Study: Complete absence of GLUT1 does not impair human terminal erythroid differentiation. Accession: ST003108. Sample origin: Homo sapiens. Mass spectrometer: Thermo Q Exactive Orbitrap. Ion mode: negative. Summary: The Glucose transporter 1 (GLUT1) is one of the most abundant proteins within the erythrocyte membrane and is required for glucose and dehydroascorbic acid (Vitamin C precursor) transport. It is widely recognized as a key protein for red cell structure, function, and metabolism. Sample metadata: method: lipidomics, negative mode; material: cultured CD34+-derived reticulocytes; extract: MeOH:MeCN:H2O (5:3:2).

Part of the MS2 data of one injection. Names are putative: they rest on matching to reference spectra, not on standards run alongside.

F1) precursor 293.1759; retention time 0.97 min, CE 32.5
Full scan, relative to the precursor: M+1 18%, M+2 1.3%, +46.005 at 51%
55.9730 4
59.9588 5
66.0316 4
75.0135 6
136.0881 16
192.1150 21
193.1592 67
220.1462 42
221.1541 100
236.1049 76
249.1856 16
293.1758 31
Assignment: The ion is best explained as C17H25O4-.
Annotated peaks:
  293.1758 precursor
  236.1049 C13H16O4-•
  221.1541 C14H21O2- loss of C3H4O2
  220.1462 C14H20O2-•
  193.1592 C13H21O-
  192.1150 C12H16O2-•
  136.0881 C9H12O-•

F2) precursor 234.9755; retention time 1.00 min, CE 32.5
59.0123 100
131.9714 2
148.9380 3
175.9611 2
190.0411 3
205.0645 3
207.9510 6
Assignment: Not annotated.

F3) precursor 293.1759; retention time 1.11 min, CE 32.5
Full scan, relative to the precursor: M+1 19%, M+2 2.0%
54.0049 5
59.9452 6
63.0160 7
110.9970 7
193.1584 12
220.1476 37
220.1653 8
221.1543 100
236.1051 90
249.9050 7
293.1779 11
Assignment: C17H25O4-; most likely C17H26O4 as [M-H]-. No structure assigned. Confidence 0.96.
Ranked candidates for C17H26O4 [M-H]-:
  31% CC(C)(C)C1=CC(O)(CCC(=O)O)C=C(C(C)(C)C)C1=O
  4% CCOC(=O)C1=CC(O)(C(C)(C)C)C(=O)C(C(C)(C)C)=C1
  4% (3,5-ditert-butyl-4-hydroxyphenyl) 3-hydroxypropanoate, CC(C)(C)c1cc(OC(=O)CCO)cc(C(C)(C)C)c1O
  61% not listed
Annotated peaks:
  236.1051 C13H16O4-•
  221.1543 C14H21O2- loss of C3H4O2
  193.1584 C13H21O-

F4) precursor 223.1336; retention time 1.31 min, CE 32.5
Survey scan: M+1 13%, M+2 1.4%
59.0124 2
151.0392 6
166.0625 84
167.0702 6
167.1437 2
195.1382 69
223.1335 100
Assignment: C13H19O3-; most likely C13H20O3 as [M-H]-. No structure assigned. Confidence 0.99.
Annotated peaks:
  223.1335 precursor
  195.1382 C12H19O2- loss of CO
  167.0702 C9H11O3- loss of C4H8
  166.0625 C9H10O3-•
  151.0392 C8H7O3- loss of C5H12

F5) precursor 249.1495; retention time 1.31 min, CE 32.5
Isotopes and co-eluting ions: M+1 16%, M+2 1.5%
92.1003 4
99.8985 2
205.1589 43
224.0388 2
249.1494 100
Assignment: Ion formula C15H21O3-; adduct and structure open. Confidence 0.99.
Annotated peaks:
  249.1494 precursor
  205.1589 C14H21O- loss of CO2

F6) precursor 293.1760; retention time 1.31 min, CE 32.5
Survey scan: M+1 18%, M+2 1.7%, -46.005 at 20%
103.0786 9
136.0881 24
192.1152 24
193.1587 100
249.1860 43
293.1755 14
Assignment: Ion formula C17H25O4-; adduct and structure open. Confidence 0.99.
Annotated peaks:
  293.1755 precursor
  193.1587 C13H21O-
  192.1152 C12H16O2-•
  136.0881 C9H12O-•

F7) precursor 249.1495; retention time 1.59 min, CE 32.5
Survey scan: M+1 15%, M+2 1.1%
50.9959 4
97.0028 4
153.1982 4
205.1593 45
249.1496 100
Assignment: Ion formula C15H21O3-; adduct and structure open. Confidence 0.99.
Ranked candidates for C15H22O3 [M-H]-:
  11% 3,5-Di-Tert-Butyl-4-Hydroxybenzoic Acid, CC(C)(C)c1cc(C(=O)O)cc(C(C)(C)C)c1O
  89% not listed
Annotated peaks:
  249.1496 precursor
  205.1593 C14H21O- loss of CO2

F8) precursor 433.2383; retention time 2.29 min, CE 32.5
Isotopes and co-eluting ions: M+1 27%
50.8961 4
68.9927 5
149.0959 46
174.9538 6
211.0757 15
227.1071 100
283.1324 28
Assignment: Formula only (level 4): C28H34O4, [M-H]-.
Annotated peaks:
  283.1324 C18H19O3-
  227.1071 C15H15O2-
  211.0757 C14H11O2-
  149.0959 C10H13O-

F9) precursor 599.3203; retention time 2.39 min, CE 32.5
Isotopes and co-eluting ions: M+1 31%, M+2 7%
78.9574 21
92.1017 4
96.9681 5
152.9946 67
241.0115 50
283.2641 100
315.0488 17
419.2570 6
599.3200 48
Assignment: Fragments are those of a lysophosphatidylinositol. Mass fits LPI 18:0, C27H53O12P, as [M-H]-.
Annotated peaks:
  599.3200 precursor
  241.0115 C6H10O8P-
  152.9946 C3H6O5P-

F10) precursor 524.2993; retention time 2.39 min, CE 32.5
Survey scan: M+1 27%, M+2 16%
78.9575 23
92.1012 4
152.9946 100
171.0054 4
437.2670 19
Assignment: C24H48NO9P, seen as [M-H]-: LPS 18:0. Branching and the place of the chain on the backbone are not determined. Compound class: lysophosphatidylserine.
Annotated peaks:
  171.0054 C3H8O6P-
  152.9946 C3H6O5P-

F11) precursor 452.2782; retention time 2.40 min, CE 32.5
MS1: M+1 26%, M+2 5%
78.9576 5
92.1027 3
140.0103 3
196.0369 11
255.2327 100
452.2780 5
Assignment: LPE 16:0, C21H44NO7P, [M-H]-; lysophosphatidylethanolamine by its class-specific fragments.
Annotated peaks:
  452.2780 precursor
  196.0369 C5H11NO5P-

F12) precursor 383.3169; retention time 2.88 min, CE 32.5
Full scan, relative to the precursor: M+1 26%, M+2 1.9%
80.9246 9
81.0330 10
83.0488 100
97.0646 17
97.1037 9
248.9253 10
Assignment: Not annotated.

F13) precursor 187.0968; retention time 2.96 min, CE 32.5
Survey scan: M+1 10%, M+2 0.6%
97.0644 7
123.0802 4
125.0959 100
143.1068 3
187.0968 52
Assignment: Azelaic acid, O=C(O)CCCCCCCC(=O)O; C9H16O4, [M-H]-. No standard was run. Class: Fatty Acyls. Confidence 0.91.
Ranked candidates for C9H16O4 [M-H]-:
  91% Azelaic acid, O=C(O)CCCCCCCC(=O)O
  9% not listed
Annotated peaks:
  187.0968 precursor
  125.0959 C8H13O- loss of CH2O3
  97.0644 C6H9O- loss of C3H6O3

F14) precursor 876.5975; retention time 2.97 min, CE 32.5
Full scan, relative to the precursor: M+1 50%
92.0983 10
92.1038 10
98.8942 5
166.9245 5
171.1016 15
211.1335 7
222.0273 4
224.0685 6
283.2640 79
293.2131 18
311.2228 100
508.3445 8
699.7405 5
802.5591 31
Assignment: C46H87NO12P-; most likely C44H84NO10P as [M+CH3COO]-. No structure assigned. Confidence 0.93.
Annotated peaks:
  508.3445 C25H50NO9-
  311.2228 C21H29NO-•
  293.2131 C21H27N-•
  224.0685 C7H15NO5P-
  211.1335 C12H19O3-
  171.1016 C9H15O3-

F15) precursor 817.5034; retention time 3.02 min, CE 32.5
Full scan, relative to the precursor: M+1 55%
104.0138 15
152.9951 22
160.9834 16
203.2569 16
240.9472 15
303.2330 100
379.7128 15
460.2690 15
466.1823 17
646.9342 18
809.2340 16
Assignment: phosphatidylglycerol (or its isomer BMP); PG 20:4_20:4; C46H75O10P; [M-H]-.
Annotated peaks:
  152.9951 C3H6O5P-

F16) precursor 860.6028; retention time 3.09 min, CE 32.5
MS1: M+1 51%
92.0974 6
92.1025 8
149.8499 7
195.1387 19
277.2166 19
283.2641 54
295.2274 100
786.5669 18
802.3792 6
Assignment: [M+CH3COO]- of PC 36:2;O, C44H84NO9P. Confidence 0.92.
Annotated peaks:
  295.2274 C18H31O3-
  277.2166 C18H29O2-
  195.1387 C12H19O2-

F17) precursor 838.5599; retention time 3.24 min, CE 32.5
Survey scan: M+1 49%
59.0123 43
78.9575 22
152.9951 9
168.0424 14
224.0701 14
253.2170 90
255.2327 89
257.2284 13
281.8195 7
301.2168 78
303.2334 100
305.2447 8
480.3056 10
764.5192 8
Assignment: phosphatidylcholine; PC 16:0_20:5; C44H78NO8P; [M+CH3COO]-.
Annotated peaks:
  764.5192 C43H75NO8P- loss of C3H6O2
  480.3056 C23H47NO7P-
  301.2168 C20H29O2-
  224.0701 C14H10NO2-
  168.0424 C4H11NO4P-
  152.9951 C3H6O5P-

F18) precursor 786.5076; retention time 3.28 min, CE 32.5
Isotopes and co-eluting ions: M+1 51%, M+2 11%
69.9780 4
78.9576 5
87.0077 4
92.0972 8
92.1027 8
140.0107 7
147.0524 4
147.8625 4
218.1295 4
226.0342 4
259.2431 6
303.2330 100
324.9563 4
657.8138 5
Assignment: [M-H]- of PE 20:4_20:4, C45H74NO8P (rule-based lipid annotation).
Annotated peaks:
  140.0107 C2H7NO4P-
  87.0077 C3H3O3-

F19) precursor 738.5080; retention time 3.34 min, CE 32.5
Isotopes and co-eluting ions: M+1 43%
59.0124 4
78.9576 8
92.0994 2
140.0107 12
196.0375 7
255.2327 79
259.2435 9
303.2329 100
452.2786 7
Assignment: Lipid: PE 16:0_20:4 (C41H74NO8P, [M-H]-).
Annotated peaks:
  196.0375 C5H11NO5P-
  140.0107 C2H7NO4P-

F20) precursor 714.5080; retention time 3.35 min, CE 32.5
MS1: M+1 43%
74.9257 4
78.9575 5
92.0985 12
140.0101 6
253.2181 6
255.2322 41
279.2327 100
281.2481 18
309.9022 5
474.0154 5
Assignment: phosphatidylethanolamine; PE 16:0_18:2; C39H74NO8P; [M-H]-.
Annotated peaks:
  281.2481 C18H33O2-
  255.2322 C16H31O2-
  140.0101 C2H7NO4P-

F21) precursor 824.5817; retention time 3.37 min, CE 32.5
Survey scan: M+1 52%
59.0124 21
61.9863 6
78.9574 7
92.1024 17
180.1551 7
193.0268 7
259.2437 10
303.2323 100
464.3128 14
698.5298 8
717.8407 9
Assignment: C46H83NO9P-; most likely C44H80NO7P as [M+CH3COO]-. No structure assigned. Class: Glycerophospholipids. Confidence 0.93.
Annotated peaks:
  698.5298 C36H77NO9P-
  464.3128 C23H47NO6P-
  303.2323 C20H31O2-
  193.0268 C6H10O5P-

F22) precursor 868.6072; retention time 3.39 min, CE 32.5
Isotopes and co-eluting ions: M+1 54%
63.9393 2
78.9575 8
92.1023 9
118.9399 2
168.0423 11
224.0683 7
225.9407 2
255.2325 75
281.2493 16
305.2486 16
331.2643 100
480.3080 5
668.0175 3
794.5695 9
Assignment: [M+CH3COO]- of PC 16:0_22:4, C46H84NO8P (rule-based lipid annotation).
Annotated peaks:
  480.3080 C23H47NO7P-
  224.0683 C7H15NO5P-
  168.0423 C4H11NO4P-

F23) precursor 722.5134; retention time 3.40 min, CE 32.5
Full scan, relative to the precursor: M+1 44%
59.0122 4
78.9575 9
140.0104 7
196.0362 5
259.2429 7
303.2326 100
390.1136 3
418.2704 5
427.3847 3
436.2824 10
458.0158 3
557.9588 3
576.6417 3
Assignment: C41H73NO7P-; most likely C41H74NO7P as [M-H]-. No structure assigned. Confidence 0.99.
Annotated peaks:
  436.2824 C21H43NO6P-
  418.2704 C21H41NO5P-
  196.0362 C5H11NO5P-
  140.0104 C2H7NO4P-
